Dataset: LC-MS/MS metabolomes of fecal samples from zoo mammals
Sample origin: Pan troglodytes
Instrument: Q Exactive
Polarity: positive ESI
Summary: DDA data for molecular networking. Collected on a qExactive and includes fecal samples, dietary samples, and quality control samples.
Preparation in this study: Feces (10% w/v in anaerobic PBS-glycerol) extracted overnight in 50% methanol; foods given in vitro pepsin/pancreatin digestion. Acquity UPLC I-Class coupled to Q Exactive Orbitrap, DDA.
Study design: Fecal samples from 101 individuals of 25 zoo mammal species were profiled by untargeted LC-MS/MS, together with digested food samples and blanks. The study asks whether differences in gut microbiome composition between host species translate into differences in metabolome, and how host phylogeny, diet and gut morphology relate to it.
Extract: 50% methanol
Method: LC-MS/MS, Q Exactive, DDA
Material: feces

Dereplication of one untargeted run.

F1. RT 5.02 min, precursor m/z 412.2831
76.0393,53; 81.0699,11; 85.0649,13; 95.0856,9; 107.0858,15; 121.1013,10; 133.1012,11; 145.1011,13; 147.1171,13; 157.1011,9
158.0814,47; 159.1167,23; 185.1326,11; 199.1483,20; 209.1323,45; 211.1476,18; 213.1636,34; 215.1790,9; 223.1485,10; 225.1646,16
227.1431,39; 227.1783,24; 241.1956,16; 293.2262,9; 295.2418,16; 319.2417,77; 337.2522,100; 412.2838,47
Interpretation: Composition C26H38NO3+; not identified further. Class: Steroids and steroid derivatives. May be an in-source fragment.
Peak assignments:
m/z 412.2838 precursor
m/z 337.2522 C24H33O+
m/z 319.2417 C24H31+
m/z 295.2418 C22H31+
m/z 293.2262 C22H29+
m/z 241.1956 C18H25+
m/z 227.1431 C16H19O+
m/z 225.1646 C17H21+
m/z 223.1485 C17H19+
m/z 215.1790 C16H23+
m/z 213.1636 C16H21+
m/z 211.1476 C16H19+
m/z 209.1323 C16H17+
m/z 199.1483 C15H19+
m/z 185.1326 C14H17+
m/z 159.1167 C12H15+
m/z 158.0814 C7H12NO3+
m/z 157.1011 C12H13+
m/z 147.1171 C11H15+
m/z 145.1011 C11H13+
m/z 133.1012 C10H13+
m/z 121.1013 C9H13+
m/z 107.0858 C8H11+
m/z 95.0856 C7H11+
m/z 85.0649 C5H9O+
m/z 81.0699 C6H9+
m/z 76.0393 C2H6NO2+

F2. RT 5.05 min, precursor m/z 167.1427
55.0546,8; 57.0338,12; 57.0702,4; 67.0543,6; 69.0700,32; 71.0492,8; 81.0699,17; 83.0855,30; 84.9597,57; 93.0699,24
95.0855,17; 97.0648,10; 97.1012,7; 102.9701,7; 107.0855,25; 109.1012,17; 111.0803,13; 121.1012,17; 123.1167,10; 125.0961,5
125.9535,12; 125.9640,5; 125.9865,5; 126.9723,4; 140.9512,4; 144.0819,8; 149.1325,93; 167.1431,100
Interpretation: Composition C11H19O+; not identified further.
Peak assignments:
m/z 167.1431 precursor
m/z 149.1325 C11H17+
m/z 125.0961 C8H13O+
m/z 123.1167 C9H15+
m/z 121.1012 C9H13+
m/z 111.0803 C7H11O+
m/z 109.1012 C8H13+
m/z 107.0855 C8H11+
m/z 97.1012 C7H13+
m/z 97.0648 C6H9O+
m/z 95.0855 C7H11+
m/z 93.0699 C7H9+
m/z 83.0855 C6H11+
m/z 81.0699 C6H9+
m/z 71.0492 C4H7O+
m/z 69.0700 C5H9+
m/z 67.0543 C5H7+
m/z 57.0702 C4H9+
m/z 57.0338 C3H5O+
m/z 55.0546 C4H7+

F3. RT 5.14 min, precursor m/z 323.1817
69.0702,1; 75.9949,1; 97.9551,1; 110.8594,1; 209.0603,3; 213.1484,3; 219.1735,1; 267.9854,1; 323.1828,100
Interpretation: C16H28NaO5+; most likely C16H28O5 as [M+Na]+. No structure assigned. This ion alone may not settle the call.
Peak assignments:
m/z 323.1828 precursor
m/z 219.1735 C15H23O+
m/z 213.1484 C12H21O3+
m/z 69.0702 C5H9+

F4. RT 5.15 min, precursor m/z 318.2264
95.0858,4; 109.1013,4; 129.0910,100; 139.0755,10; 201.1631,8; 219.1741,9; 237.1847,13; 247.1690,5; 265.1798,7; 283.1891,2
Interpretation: Best ion formula, uncertain: C16H32NO5+.
Peak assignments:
m/z 265.1798 C16H25O3+
m/z 247.1690 C16H23O2+
m/z 237.1847 C15H25O2+
m/z 219.1741 C15H23O+
m/z 201.1631 C15H21+
m/z 139.0755 C8H11O2+
m/z 129.0910 C7H13O2+
m/z 109.1013 C8H13+

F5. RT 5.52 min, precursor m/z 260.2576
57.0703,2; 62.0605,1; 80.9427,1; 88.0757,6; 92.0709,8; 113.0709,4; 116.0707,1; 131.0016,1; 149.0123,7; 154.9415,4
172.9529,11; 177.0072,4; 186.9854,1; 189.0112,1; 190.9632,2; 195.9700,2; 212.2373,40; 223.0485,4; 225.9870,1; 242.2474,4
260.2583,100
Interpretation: Composition C15H34NO2+; not identified further.
Possible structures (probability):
N-(2-hydroxyethyl)-N-methyldodecan-1-amine oxide, CCCCCCCCCCCC[N+](C)([O-])CCO as [M+H]+, p=20%
dodecyl-bis(hydroxymethyl)-methylazanium, CCCCCCCCCCCC[N+](C)(CO)CO as [M]+, p=6%
none of these, p=74%
Peak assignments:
m/z 260.2583 precursor
m/z 242.2474 C15H32NO+
m/z 212.2373 C14H30N+
m/z 92.0709 C3H10NO2+
m/z 88.0757 C4H10NO+
m/z 57.0703 C4H9+

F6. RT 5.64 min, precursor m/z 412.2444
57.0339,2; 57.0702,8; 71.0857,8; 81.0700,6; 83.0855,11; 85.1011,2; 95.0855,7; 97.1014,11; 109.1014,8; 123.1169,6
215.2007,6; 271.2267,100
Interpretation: [M+H]+ of LPE 13:0, C18H38NO7P (rule-based lipid annotation).
Peak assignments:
m/z 271.2267 C16H31O3+
m/z 215.2007 C13H27O2+
m/z 123.1169 C9H15+
m/z 109.1014 C8H13+
m/z 97.1014 C7H13+
m/z 95.0855 C7H11+
m/z 83.0855 C6H11+
m/z 81.0700 C6H9+
m/z 71.0857 C5H11+
m/z 57.0702 C4H9+

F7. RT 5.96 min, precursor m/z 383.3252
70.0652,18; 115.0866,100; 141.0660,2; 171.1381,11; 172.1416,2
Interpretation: C22H43N2O3+; most likely C22H42N2O3 as [M+H]+. No structure assigned.
Possible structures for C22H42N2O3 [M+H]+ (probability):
CCCCCCCCCCCCCCC(O)CC(=O)NC1CCCNC1=O (in silico), p=22%
none of these, p=78%
Peak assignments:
m/z 171.1381 C10H19O2+
m/z 115.0866 C5H11N2O+
m/z 70.0652 C4H8N+

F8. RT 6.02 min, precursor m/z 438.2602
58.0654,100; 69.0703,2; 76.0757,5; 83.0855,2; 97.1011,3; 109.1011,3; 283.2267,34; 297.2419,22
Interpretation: C20H41NO7P+; most likely C20H40NO7P as [M+H]+. No structure assigned. Class: Glycerophospholipids.
Possible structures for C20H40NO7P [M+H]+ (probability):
CCCCC=CCCCCCCCC(=O)OCC(O)COP(=O)(O)OCCNC (in silico), p=17%
CCCCC1CC1CCCCCCCC(=O)OC(CO)COP(=O)(O)OCCN, p=3%
none of these, p=80%
Peak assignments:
m/z 297.2419 C18H33O3+
m/z 283.2267 C17H31O3+
m/z 76.0757 C3H10NO+
m/z 58.0654 C3H8N+

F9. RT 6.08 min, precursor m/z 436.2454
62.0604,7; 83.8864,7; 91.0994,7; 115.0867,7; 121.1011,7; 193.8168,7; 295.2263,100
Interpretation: [M+H]+ of LPE 15:2, C20H38NO7P (rule-based lipid annotation). The chain is known only by its carbons and double bonds.
Peak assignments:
m/z 295.2263 C18H31O3+
m/z 121.1011 C9H13+
m/z 62.0604 C2H8NO+

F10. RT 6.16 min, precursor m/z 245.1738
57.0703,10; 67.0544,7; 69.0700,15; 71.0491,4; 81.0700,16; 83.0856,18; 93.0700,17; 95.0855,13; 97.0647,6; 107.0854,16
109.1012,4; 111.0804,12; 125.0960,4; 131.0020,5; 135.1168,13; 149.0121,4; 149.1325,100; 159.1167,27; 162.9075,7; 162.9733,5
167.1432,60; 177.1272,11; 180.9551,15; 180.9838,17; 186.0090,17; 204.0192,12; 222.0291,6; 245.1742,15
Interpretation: C13H25O4+; most likely C13H24O4 as [M+H]+. No structure assigned.
Possible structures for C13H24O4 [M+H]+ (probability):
12-methoxy-12-oxododecanoic acid, COC(=O)CCCCCCCCCCC(=O)O, p=15%
Brassylic acid, O=C(O)CCCCCCCCCCCC(=O)O, p=3%
none of these, p=82%
Peak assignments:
m/z 245.1742 precursor
m/z 177.1272 C12H17O+
m/z 167.1432 C11H19O+
m/z 159.1167 C12H15+
m/z 149.1325 C11H17+
m/z 135.1168 C10H15+
m/z 125.0960 C8H13O+
m/z 111.0804 C7H11O+
m/z 109.1012 C8H13+
m/z 107.0854 C8H11+
m/z 97.0647 C6H9O+
m/z 95.0855 C7H11+
m/z 93.0700 C7H9+
m/z 83.0856 C6H11+
m/z 81.0700 C6H9+
m/z 71.0491 C4H7O+
m/z 69.0700 C5H9+
m/z 67.0544 C5H7+
m/z 57.0703 C4H9+

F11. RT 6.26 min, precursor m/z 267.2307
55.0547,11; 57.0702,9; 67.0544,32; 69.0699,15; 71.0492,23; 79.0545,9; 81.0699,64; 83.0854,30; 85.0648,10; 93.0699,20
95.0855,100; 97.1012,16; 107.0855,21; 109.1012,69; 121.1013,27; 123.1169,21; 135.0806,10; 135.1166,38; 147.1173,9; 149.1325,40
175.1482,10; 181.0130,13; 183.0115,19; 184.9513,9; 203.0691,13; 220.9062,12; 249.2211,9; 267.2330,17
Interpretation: Composition C17H31O2+; not identified further.
Peak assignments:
m/z 267.2330 precursor
m/z 249.2211 C17H29O+
m/z 149.1325 C11H17+
m/z 135.1166 C10H15+
m/z 135.0806 C9H11O+
m/z 123.1169 C9H15+
m/z 121.1013 C9H13+
m/z 109.1012 C8H13+
m/z 107.0855 C8H11+
m/z 97.1012 C7H13+
m/z 95.0855 C7H11+
m/z 93.0699 C7H9+
m/z 85.0648 C5H9O+
m/z 83.0854 C6H11+
m/z 81.0699 C6H9+
m/z 79.0545 C6H7+
m/z 71.0492 C4H7O+
m/z 69.0699 C5H9+
m/z 67.0544 C5H7+
m/z 57.0702 C4H9+
m/z 55.0547 C4H7+

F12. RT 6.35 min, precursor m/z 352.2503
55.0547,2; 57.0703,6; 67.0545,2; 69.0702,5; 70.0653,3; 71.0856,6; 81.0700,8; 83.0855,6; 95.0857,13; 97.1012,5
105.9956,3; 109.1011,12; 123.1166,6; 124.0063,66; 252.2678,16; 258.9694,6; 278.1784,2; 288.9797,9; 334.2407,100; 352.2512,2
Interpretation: C17H38NO4S+; most likely C17H37NO4S as [M+H]+. No structure assigned. Class: Organic sulfonic acids and derivatives.
Possible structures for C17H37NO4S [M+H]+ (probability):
Capnine, CC(C)CCCCCCCCCCCC(O)C(N)CS(=O)(=O)O, p=30%
CCCCCCCCCCCCCCC(O)C(N)CS(=O)(=O)O (in silico), p=8%
none of these, p=62%
Peak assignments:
m/z 352.2512 precursor
m/z 334.2407 C17H36NO3S+
m/z 252.2678 C17H34N+
m/z 124.0063 C2H6NO3S+
m/z 123.1166 C9H15+
m/z 109.1011 C8H13+
m/z 97.1012 C7H13+
m/z 95.0857 C7H11+
m/z 83.0855 C6H11+
m/z 81.0700 C6H9+
m/z 71.0856 C5H11+
m/z 69.0702 C5H9+
m/z 57.0703 C4H9+

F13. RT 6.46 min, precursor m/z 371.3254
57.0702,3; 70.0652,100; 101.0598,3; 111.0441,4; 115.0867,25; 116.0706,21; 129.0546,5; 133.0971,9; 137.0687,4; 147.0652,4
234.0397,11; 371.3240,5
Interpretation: Composition C21H43N2O3+; not identified further. Class: Carboxylic acids and derivatives.
Peak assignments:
m/z 371.3240 precursor
m/z 133.0971 C5H13N2O2+
m/z 129.0546 C6H9O3+
m/z 116.0706 C5H10NO2+
m/z 115.0867 C5H11N2O+
m/z 111.0441 C6H7O2+
m/z 70.0652 C4H8N+

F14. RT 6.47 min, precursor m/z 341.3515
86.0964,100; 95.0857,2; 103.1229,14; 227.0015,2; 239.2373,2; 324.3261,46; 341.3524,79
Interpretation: C21H45N2O+; most likely C21H44N2O as [M+H]+. No structure assigned. Class: Fatty Acyls.
Possible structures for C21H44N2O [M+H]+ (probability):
N-(5-aminopentyl)hexadecanamide, CCCCCCCCCCCCCCCC(=O)NCCCCCN (in silico), p=12%
none of these, p=88%
Peak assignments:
m/z 341.3524 precursor
m/z 324.3261 C21H42NO+
m/z 103.1229 C5H15N2+
m/z 86.0964 C5H12N+

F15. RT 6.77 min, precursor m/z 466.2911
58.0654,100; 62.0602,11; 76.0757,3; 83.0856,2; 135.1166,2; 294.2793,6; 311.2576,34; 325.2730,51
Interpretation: Lipid: LPE 17:1 (C22H44NO7P, [M+H]+).
Peak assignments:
m/z 325.2730 C20H37O3+
m/z 311.2576 C19H35O3+
m/z 294.2793 C19H36NO+
m/z 62.0602 C2H8NO+
m/z 58.0654 C3H8N+

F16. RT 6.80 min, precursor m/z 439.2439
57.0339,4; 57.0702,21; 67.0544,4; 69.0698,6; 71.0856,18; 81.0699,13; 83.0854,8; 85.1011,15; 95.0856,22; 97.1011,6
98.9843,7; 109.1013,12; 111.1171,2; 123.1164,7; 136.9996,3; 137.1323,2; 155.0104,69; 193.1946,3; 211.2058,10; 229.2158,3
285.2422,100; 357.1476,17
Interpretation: Composition C20H40O8P+; not identified further. Class: Glycerophospholipids.
Peak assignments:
m/z 285.2422 C17H33O3+
m/z 211.2058 C14H27O+
m/z 155.0104 C3H8O5P+
m/z 123.1164 C9H15+
m/z 109.1013 C8H13+
m/z 98.9843 H4O4P+
m/z 97.1011 C7H13+
m/z 95.0856 C7H11+
m/z 85.1011 C6H13+
m/z 83.0854 C6H11+
m/z 81.0699 C6H9+
m/z 71.0856 C5H11+
m/z 69.0698 C5H9+
m/z 57.0702 C4H9+
m/z 57.0339 C3H5O+

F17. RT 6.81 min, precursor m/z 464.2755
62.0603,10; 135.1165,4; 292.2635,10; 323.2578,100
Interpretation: Lipid: LPE 17:2 (C22H42NO7P, [M+H]+). The chain is known only by its carbons and double bonds.
Peak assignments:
m/z 323.2578 C20H35O3+
m/z 292.2635 C19H34NO+
m/z 62.0603 C2H8NO+

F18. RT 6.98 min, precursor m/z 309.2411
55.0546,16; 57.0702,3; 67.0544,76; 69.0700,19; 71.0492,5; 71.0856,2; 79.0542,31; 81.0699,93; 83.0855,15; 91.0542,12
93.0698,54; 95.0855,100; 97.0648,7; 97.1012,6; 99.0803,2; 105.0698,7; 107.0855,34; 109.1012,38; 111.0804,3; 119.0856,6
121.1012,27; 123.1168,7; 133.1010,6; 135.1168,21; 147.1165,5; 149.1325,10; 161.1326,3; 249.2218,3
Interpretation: Composition C19H33O3+; not identified further.
Peak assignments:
m/z 149.1325 C11H17+
m/z 147.1165 C11H15+
m/z 135.1168 C10H15+
m/z 133.1010 C10H13+
m/z 123.1168 C9H15+
m/z 121.1012 C9H13+
m/z 119.0856 C9H11+
m/z 109.1012 C8H13+
m/z 107.0855 C8H11+
m/z 105.0698 C8H9+
m/z 97.1012 C7H13+
m/z 97.0648 C6H9O+
m/z 95.0855 C7H11+
m/z 93.0698 C7H9+
m/z 91.0542 C7H7+
m/z 83.0855 C6H11+
m/z 81.0699 C6H9+
m/z 79.0542 C6H7+
m/z 71.0492 C4H7O+
m/z 69.0700 C5H9+
m/z 67.0544 C5H7+
m/z 55.0546 C4H7+

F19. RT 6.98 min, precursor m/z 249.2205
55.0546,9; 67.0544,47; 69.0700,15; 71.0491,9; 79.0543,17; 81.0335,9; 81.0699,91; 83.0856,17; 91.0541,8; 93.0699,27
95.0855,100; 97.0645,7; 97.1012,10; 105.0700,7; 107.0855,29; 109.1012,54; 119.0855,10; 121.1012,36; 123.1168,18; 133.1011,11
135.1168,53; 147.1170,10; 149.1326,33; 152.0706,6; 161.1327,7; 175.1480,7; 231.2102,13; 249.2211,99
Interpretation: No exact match. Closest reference: FA 16:1 ([M+H-H2O]+ 237.2213), shifted by +12.0000 (+C). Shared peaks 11, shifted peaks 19. That gives C17H29O+. The scaffold is a hypothesis.
Peak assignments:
m/z 249.2211 precursor
m/z 231.2102 C17H27+
m/z 175.1480 C13H19+
m/z 161.1327 C12H17+
m/z 149.1326 C11H17+
m/z 147.1170 C11H15+
m/z 135.1168 C10H15+
m/z 133.1011 C10H13+
m/z 123.1168 C9H15+
m/z 121.1012 C9H13+
m/z 119.0855 C9H11+
m/z 109.1012 C8H13+
m/z 107.0855 C8H11+
m/z 105.0700 C8H9+
m/z 97.1012 C7H13+
m/z 97.0645 C6H9O+
m/z 95.0855 C7H11+
m/z 93.0699 C7H9+
m/z 91.0541 C7H7+
m/z 83.0856 C6H11+
m/z 81.0699 C6H9+
m/z 79.0543 C6H7+
m/z 71.0491 C4H7O+
m/z 69.0700 C5H9+
m/z 67.0544 C5H7+
m/z 55.0546 C4H7+

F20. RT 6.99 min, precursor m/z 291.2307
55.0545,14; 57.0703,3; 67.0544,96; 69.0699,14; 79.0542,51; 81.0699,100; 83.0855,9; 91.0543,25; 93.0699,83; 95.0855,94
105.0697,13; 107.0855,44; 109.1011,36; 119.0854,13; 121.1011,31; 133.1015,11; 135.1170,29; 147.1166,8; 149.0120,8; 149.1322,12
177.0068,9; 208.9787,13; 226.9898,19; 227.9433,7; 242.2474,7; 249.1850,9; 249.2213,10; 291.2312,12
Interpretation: Composition C19H31O2+; not identified further.
Peak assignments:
m/z 291.2312 precursor
m/z 249.2213 C17H29O+
m/z 249.1850 C16H25O2+
m/z 149.1322 C11H17+
m/z 147.1166 C11H15+
m/z 135.1170 C10H15+
m/z 133.1015 C10H13+
m/z 121.1011 C9H13+
m/z 119.0854 C9H11+
m/z 109.1011 C8H13+
m/z 107.0855 C8H11+
m/z 105.0697 C8H9+
m/z 95.0855 C7H11+
m/z 93.0699 C7H9+
m/z 91.0543 C7H7+
m/z 83.0855 C6H11+
m/z 81.0699 C6H9+
m/z 79.0542 C6H7+
m/z 69.0699 C5H9+
m/z 67.0544 C5H7+
m/z 55.0545 C4H7+

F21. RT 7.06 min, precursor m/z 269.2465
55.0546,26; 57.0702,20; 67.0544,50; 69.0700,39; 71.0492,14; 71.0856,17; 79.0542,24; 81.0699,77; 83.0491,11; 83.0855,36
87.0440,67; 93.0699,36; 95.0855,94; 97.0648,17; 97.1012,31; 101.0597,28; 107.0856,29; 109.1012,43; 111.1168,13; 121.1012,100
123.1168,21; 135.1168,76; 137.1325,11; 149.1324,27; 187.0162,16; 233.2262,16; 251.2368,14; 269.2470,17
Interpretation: Composition C17H33O2+; not identified further.
Peak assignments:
m/z 269.2470 precursor
m/z 251.2368 C17H31O+
m/z 233.2262 C17H29+
m/z 137.1325 C10H17+
m/z 135.1168 C10H15+
m/z 123.1168 C9H15+
m/z 121.1012 C9H13+
m/z 111.1168 C8H15+
m/z 109.1012 C8H13+
m/z 107.0856 C8H11+
m/z 101.0597 C5H9O2+
m/z 97.1012 C7H13+
m/z 97.0648 C6H9O+
m/z 95.0855 C7H11+
m/z 93.0699 C7H9+
m/z 87.0440 C4H7O2+
m/z 83.0855 C6H11+
m/z 83.0491 C5H7O+
m/z 81.0699 C6H9+
m/z 79.0542 C6H7+
m/z 71.0856 C5H11+
m/z 71.0492 C4H7O+
m/z 69.0700 C5H9+
m/z 67.0544 C5H7+
m/z 57.0702 C4H9+
m/z 55.0546 C4H7+

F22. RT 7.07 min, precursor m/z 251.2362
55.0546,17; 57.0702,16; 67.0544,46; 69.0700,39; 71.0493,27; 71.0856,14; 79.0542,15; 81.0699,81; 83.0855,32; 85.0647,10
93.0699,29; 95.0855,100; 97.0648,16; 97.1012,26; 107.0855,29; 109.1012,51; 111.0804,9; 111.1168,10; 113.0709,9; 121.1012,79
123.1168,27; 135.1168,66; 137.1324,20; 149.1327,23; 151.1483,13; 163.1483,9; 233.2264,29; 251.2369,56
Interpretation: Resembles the [M+H-H2O]+ spectrum of FA 18:1 (m/z 265.2526); the precursor differs by -CH2. 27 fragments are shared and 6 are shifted. Ion formula C17H31O+.
Peak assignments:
m/z 251.2369 precursor
m/z 233.2264 C17H29+
m/z 163.1483 C12H19+
m/z 151.1483 C11H19+
m/z 149.1327 C11H17+
m/z 137.1324 C10H17+
m/z 135.1168 C10H15+
m/z 123.1168 C9H15+
m/z 121.1012 C9H13+
m/z 111.1168 C8H15+
m/z 111.0804 C7H11O+
m/z 109.1012 C8H13+
m/z 107.0855 C8H11+
m/z 97.1012 C7H13+
m/z 97.0648 C6H9O+
m/z 95.0855 C7H11+
m/z 93.0699 C7H9+
m/z 85.0647 C5H9O+
m/z 83.0855 C6H11+
m/z 81.0699 C6H9+
m/z 79.0542 C6H7+
m/z 71.0856 C5H11+
m/z 71.0493 C4H7O+
m/z 69.0700 C5H9+
m/z 67.0544 C5H7+
m/z 57.0702 C4H9+
m/z 55.0546 C4H7+
